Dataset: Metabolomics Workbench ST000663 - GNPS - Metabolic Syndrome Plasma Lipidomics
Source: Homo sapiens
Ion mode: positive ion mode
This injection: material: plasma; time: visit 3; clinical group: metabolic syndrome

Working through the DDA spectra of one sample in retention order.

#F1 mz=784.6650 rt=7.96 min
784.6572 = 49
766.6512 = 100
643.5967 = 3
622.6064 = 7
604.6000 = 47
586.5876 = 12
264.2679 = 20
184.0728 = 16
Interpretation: Ion C46H90NO8+, likely [M+H]+ of C46H89NO8; structure open. Class: Sphingolipids. (p = 1.00).
Peaks: 784.6572: C46H90NO8+ precursor | 766.6512: C46H88NO7+ | 604.6000: C40H78NO2+ | 264.2679: C18H34N+ | 184.0728: C9H12O4+•

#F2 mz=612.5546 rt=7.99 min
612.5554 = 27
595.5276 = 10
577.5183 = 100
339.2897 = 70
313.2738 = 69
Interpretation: diacylglycerol; DG 16:0_18:1; C37H70O5; [M+NH4]+. Chain lengths come from the fragments; sn-positions and double-bond positions are open.
Peaks: 612.5554: C37H74NO5+ precursor | 595.5276: C37H71O5+ | 577.5183: C37H69O4+ | 339.2897: C21H39O3+ | 313.2738: C19H37O3+

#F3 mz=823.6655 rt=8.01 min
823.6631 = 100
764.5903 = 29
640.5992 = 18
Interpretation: Lipid SM 41:1;O2 (C46H93N2O6P, [M+Na]+); chains and positions are not fixed. (p = 0.95).
Peaks: 823.6631: C46H93N2NaO6P+ precursor | 764.5903: C43H84NNaO6P+

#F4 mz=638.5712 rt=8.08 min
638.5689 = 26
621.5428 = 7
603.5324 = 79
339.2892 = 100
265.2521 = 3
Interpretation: Level 3: DG 18:1_18:1 | C39H72O5 | [M+NH4]+.
Peaks: 638.5689: C39H76NO5+ precursor | 621.5428: C39H73O5+ | 603.5324: C39H71O4+ | 339.2892: C21H39O3+

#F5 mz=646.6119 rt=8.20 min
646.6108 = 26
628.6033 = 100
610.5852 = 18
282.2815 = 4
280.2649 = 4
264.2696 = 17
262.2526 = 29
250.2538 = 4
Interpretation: Ion C42H80NO3+, likely [M+H]+ of C42H79NO3; structure open. Class: Sphingolipids. (p = 0.99).
Peaks: 646.6108: C42H80NO3+ precursor | 628.6033: C42H78NO2+ | 264.2696: C18H34N+ | 262.2526: C18H32N+

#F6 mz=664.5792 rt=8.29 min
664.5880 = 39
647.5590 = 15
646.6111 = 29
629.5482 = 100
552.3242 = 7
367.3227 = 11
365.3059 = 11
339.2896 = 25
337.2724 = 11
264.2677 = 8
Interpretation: Ion C41H78NO5+, likely [M+NH4]+ of C41H74O5; structure open. Class: Glycerolipids. (p = 0.95).
Peaks: 664.5880: C41H78NO5+ precursor | 647.5590: C41H75O5+ | 629.5482: C41H73O4+ | 367.3227: C23H43O3+ | 365.3059: C23H41O3+ | 339.2896: C21H39O3+ | 337.2724: C21H37O3+ | 264.2677: C18H34N+

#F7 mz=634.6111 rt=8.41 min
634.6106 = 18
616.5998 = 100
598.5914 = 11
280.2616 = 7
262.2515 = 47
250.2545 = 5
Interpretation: Ion formula C41H80NO3+; adduct and structure open. (p = 1.00).
Peaks: 634.6106: C41H80NO3+ precursor | 616.5998: C41H78NO2+ | 598.5914: C41H76NO+ | 280.2616: C18H34NO+ | 262.2515: C18H32N+ | 250.2545: C17H32N+

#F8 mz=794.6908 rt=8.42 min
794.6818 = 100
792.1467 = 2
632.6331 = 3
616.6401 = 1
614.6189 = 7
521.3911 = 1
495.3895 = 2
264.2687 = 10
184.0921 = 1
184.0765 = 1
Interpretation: Ion C48H92NO7+, likely [M+H-H2O]+ of C48H93NO8; structure open. Class: Sphingolipids. (p = 0.92).
Peaks: 794.6818: C48H92NO7+ precursor | 632.6331: C42H82NO2+ | 616.6401: C42H82NO+ | 495.3895: C29H53NO5+• | 264.2687: C18H34N+ | 184.0765: C12H10NO+

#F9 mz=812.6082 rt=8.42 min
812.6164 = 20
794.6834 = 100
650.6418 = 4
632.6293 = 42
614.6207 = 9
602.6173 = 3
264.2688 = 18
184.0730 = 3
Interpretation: Unassigned.

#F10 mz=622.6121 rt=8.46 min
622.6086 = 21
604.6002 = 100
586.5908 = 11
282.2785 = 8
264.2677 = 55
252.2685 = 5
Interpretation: Head-group and chain ions give ceramide: Cer 18:1;O2/22:0, C40H79NO3, [M+H]+.
Peaks: 622.6086: C40H80NO3+ precursor | 604.6002: C40H78NO2+ | 586.5908: C40H76NO+ | 282.2785: C18H36NO+ | 264.2677: C18H34N+ | 252.2685: C17H34N+

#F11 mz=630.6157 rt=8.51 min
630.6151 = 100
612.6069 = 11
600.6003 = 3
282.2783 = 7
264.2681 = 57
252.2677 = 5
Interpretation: Ion formula C42H80NO2+; adduct and structure open. (p = 1.00).
Peaks: 630.6151: C42H80NO2+ precursor | 612.6069: C42H78NO+ | 282.2783: C18H36NO+ | 264.2681: C18H34N+ | 252.2677: C17H34N+

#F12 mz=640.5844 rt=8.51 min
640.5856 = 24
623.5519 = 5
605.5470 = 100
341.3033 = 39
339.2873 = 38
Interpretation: Lipid: DG 18:0_18:1 (C39H74O5, [M+NH4]+). Double-bond positions are not determined.
Peaks: 640.5856: C39H78NO5+ precursor | 605.5470: C39H73O4+ | 341.3033: C21H41O3+ | 339.2873: C21H39O3+

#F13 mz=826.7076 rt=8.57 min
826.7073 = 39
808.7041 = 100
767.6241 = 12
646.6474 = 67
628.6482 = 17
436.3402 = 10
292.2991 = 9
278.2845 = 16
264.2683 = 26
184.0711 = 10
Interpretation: Ion C49H96NO8+, likely [M+H]+ of C49H95NO8; structure open. (p = 0.94).
Peaks: 826.7073: C49H96NO8+ precursor | 808.7041: C49H94NO7+ | 646.6474: C43H84NO2+ | 436.3402: C26H46NO4+ | 292.2991: C20H38N+ | 278.2845: C19H36N+ | 264.2683: C18H34N+

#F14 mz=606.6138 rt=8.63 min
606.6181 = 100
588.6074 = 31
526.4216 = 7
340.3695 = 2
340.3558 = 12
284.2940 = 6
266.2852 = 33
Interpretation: Ion formula C40H80NO2+; adduct and structure open. Class: Sphingolipids. (p = 1.00).
Chance of each structure for C40H79NO2 [M+H]+: N-[(E,2S,3R)-3-hydroxyoctadec-4-en-2-yl]docosanamide, CCCCCCCCCCCCCC=CC(O)C(C)NC(=O)CCCCCCCCCCCCCCCCCCCCC (43%) | CCCCCCCCCCCCCC=CC(O)CCNC(=O)CCCCCCCCCCCCCCCCCCCCC (in silico) (3%) | CCCCCCCCCCCCCC=CCC(CO)NC(=O)CCCCCCCCCCCCCCCCCCCCC (in silico) (3%) | not listed (51%)
Peaks: 606.6181: C40H80NO2+ precursor | 588.6074: C40H78NO+ | 340.3558: C22H46NO+ | 284.2940: C18H38NO+ | 266.2852: C18H36N+

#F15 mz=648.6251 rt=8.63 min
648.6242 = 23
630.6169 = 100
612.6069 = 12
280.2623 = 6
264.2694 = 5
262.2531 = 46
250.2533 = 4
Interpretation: Ion C42H82NO3+, likely [M+H]+ of C42H81NO3; structure open. Class: Sphingolipids. (p = 0.99).
Peaks: 648.6242: C42H82NO3+ precursor | 630.6169: C42H80NO2+ | 612.6069: C42H78NO+ | 280.2623: C18H34NO+ | 264.2694: C18H34N+ | 262.2531: C18H32N+ | 250.2533: C17H32N+

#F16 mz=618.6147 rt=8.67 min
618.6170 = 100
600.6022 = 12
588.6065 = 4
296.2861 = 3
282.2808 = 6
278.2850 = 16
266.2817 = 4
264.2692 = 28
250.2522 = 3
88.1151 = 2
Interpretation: Ion formula C41H80NO2+; adduct and structure open. Class: Sphingolipids. (p = 0.99).
Peaks: 618.6170: C41H80NO2+ precursor | 588.6065: C40H78NO+ | 282.2808: C18H36NO+ | 278.2850: C19H36N+ | 264.2692: C18H34N+ | 250.2522: C17H32N+

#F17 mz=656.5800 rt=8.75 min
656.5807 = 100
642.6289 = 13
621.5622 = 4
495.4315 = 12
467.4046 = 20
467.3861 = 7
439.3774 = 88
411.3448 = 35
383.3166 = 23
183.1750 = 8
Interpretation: Level 3: TG 36:0 | C39H74O6 | [M+NH4]+.
Peaks: 656.5807: C39H78NO6+ precursor | 439.3774: C27H51O4+ | 411.3448: C25H47O4+ | 383.3166: C23H43O4+ | 183.1750: C12H23O+

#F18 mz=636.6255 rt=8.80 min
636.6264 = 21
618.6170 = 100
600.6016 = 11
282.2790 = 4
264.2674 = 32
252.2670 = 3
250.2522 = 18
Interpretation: Fragments are those of a ceramide. Mass fits Cer 41:1;O2, C41H81NO3, as [M+H]+.
Peaks: 636.6264: C41H82NO3+ precursor | 618.6170: C41H80NO2+ | 264.2674: C18H34N+ | 250.2522: C17H32N+

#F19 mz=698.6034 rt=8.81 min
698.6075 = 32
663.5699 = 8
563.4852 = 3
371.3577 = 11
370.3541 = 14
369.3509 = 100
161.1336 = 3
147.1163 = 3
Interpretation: Ion C45H80NO4+, likely [M+NH4]+ of C45H76O4; structure open. Class: Steroids and steroid derivatives. (p = 0.93).
Peaks: 698.6075: C45H80NO4+ precursor | 663.5699: C45H75O3+ | 369.3509: C27H45+

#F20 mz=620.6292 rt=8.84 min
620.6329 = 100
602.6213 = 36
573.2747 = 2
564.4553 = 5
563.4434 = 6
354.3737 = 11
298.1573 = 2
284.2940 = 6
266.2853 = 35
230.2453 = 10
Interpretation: Ion formula C41H82NO2+; adduct and structure open. Class: Sphingolipids. (p = 1.00).
Chance of each structure for C41H81NO2 [M+H]+: CCCCCCCCCCCCCC=CC(O)C(C)NC(=O)CCCCCCCCCCCCCCCCCCCCCC (in silico) (21%) | not listed (79%)
Peaks: 620.6329: C41H82NO2+ precursor | 602.6213: C41H80NO+ | 354.3737: C23H48NO+ | 284.2940: C18H38NO+ | 266.2853: C18H36N+

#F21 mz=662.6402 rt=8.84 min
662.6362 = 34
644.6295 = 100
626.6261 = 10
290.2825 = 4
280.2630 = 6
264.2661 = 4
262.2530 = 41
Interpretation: Ion C43H84NO3+, likely [M+H]+ of C43H83NO3; structure open. (p = 0.98).
Peaks: 644.6295: C43H82NO2+ | 626.6261: C43H80NO+ | 290.2825: C20H36N+ | 280.2630: C18H34NO+ | 262.2530: C18H32N+

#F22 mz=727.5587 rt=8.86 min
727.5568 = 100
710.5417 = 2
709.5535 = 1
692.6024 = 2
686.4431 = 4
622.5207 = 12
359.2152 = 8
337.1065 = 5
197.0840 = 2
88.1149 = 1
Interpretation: No confident match or formula.

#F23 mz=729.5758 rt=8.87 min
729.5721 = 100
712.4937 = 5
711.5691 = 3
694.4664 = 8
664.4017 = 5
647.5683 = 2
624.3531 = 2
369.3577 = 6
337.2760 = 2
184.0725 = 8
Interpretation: No annotation.

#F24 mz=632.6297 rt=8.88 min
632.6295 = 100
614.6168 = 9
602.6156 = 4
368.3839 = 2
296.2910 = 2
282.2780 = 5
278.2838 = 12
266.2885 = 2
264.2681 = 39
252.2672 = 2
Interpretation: Ion formula C42H82NO2+; adduct and structure open. Class: Sphingolipids. (p = 1.00).
Peaks: 632.6295: C42H82NO2+ precursor | 282.2780: C18H36NO+ | 278.2838: C19H36N+ | 264.2681: C18H34N+ | 252.2672: C17H34N+

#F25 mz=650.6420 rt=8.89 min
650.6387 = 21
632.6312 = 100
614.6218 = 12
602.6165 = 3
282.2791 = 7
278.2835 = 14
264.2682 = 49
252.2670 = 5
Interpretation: Cer 18:1;O2/24:0, C42H83NO3, [M+H]+; ceramide by its class-specific fragments. Double-bond positions are not determined.
Peaks: 650.6387: C42H84NO3+ precursor | 632.6312: C42H82NO2+ | 614.6218: C42H80NO+ | 282.2791: C18H36NO+ | 278.2835: C19H36N+ | 264.2682: C18H34N+ | 252.2670: C17H34N+

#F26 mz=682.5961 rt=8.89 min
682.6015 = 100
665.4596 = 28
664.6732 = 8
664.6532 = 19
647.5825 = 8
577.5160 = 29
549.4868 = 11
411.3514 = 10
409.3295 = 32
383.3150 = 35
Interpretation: Ion formula C41H80NO6+; adduct and structure open. (p = 0.93).
Peaks: 682.6015: C41H80NO6+ precursor | 647.5825: C41H77NO4+• | 577.5160: C37H69O4+ | 549.4868: C35H65O4+ | 409.3295: C25H45O4+ | 383.3150: C23H43O4+

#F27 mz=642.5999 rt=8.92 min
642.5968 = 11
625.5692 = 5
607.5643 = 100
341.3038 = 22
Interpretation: Head-group and chain ions give diacylglycerol: DG 18:0_18:0, C39H76O5, [M+NH4]+. The spectrum gives chain length, not branching or attachment site.
Peaks: 642.5968: C39H80NO5+ precursor | 607.5643: C39H75O4+ | 341.3038: C21H41O3+

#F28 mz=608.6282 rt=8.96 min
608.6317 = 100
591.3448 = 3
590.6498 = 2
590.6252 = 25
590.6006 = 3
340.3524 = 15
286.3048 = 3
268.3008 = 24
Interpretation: Ion C40H82NO2+, likely [M+H]+ of C40H81NO2; structure open. Class: Fatty Acyls. (p = 0.99).
Chance of each structure for C40H81NO2 [M+H]+: N-[(2S,3R)-3-hydroxyoctadecan-2-yl]docosanamide, CCCCCCCCCCCCCCCCCCCCCC(=O)NC(C)C(O)CCCCCCCCCCCCCCC (30%) | CCCCCCCCCCCCCCCCCCCCCC(=O)NC(CO)CCCCCCCCCCCCCCCC (in silico) (5%) | not listed (65%)
Peaks: 608.6317: C40H82NO2+ precursor | 590.6252: C40H80NO+ | 268.3008: C18H38N+

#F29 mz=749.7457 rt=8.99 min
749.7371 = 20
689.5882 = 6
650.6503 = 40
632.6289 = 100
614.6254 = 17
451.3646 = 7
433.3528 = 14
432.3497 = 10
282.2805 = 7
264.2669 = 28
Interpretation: Unknown.

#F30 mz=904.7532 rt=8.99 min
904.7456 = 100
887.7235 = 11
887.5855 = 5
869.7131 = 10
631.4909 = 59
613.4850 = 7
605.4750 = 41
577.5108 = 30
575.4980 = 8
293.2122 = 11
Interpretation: Precursor ion composition C55H102NO8+; no structure assigned.
Peaks: 631.4909: C39H67O6+ | 605.4750: C37H65O6+ | 577.5108: C36H67NO4+• | 293.2122: C18H29O3+
